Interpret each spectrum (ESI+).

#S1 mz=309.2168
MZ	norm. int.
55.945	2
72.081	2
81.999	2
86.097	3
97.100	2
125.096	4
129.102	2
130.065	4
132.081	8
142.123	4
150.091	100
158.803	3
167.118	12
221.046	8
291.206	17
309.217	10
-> Likely formula C17H28N2O3 ([M+H]+, ion C17H29N2O3+). RT = 3.4 min.
Peak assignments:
- 309.217 = C17H29N2O3+ precursor
- 291.206 = C17H27N2O2+
- 167.118 = C9H15N2O+
- 150.091 = C9H12NO+
- 142.123 = C8H16NO+
- 132.081 = C9H10N+
- 125.096 = C8H13O+

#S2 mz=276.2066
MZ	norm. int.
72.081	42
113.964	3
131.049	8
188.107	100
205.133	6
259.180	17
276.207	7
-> [M+H]+ of C16H25N3O; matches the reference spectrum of NCCCCNCCCNC(=O)C=Cc1ccccc1. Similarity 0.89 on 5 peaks. RT = 3.4 min.
Peak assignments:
- 276.207 = C16H26N3O+ precursor
- 259.180 = C16H23N2O+
- 205.133 = C12H17N2O+ (*NCCCNC(=O)C=Cc1ccccc1)
- 188.107 = C12H14NO+ (*CCCNC(=O)C=Cc1ccccc1)
- 131.049 = C9H7O+ (*C(=O)C=Cc1ccccc1)
- 72.081 = C4H10N+ (*CCCCN)

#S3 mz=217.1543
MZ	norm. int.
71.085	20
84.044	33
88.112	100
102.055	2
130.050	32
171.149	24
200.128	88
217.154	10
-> Likely formula C10H20N2O3 ([M+H]+, ion C10H21N2O3+). Class: Carboxylic acids and derivatives. RT = 3.6 min.
Chance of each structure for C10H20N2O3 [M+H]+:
- 2-amino-5-oxo-5-(pentylamino)pentanoic acid, CCCCCNC(=O)CCC(N)C(=O)O, p=17%
- CC(C)CCNC(=O)CCC(N)C(=O)O (in silico), p=8%
- 2-amino-5-(2-methylbutylamino)-5-oxopentanoic acid, CCC(C)CNC(=O)CCC(N)C(=O)O (in silico), p=5%
- not listed, p=70%
Peak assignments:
- 217.154 = C10H21N2O3+ precursor
- 200.128 = C10H18NO3+
- 171.149 = C9H19N2O+
- 130.050 = C5H8NO3+
- 88.112 = C5H14N+
- 84.044 = C4H6NO+
- 71.085 = C5H11+

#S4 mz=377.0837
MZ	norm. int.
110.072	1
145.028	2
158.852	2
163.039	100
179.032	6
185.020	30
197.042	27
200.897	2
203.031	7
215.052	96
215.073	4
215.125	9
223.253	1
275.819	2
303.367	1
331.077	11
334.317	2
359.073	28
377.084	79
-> [M+Na]+ of Chlorogenic Acid (C16H18O9); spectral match. O=C(C=Cc1ccc(O)c(O)c1)OC1CC(O)(C(=O)O)CC(O)C1O. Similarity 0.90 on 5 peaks. RT = 3.6 min.
Peak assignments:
- 377.084 = C16H18NaO9+ precursor
- 359.073 = C16H16NaO8+
- 215.052 = C7H12NaO6+
- 197.042 = C7H10NaO5+
- 185.020 = C9H6NaO3+
- 163.039 = C9H7O3+ caffeoyl acylium

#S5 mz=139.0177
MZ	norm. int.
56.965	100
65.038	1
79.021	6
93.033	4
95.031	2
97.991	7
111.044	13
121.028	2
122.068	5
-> No annotation. RT = 3.7 min

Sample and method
Source: Nicotiana benthamiana
Mass spectrometer: Q Exactive
Treatment: fed cinnamic acid-d6
Genotype: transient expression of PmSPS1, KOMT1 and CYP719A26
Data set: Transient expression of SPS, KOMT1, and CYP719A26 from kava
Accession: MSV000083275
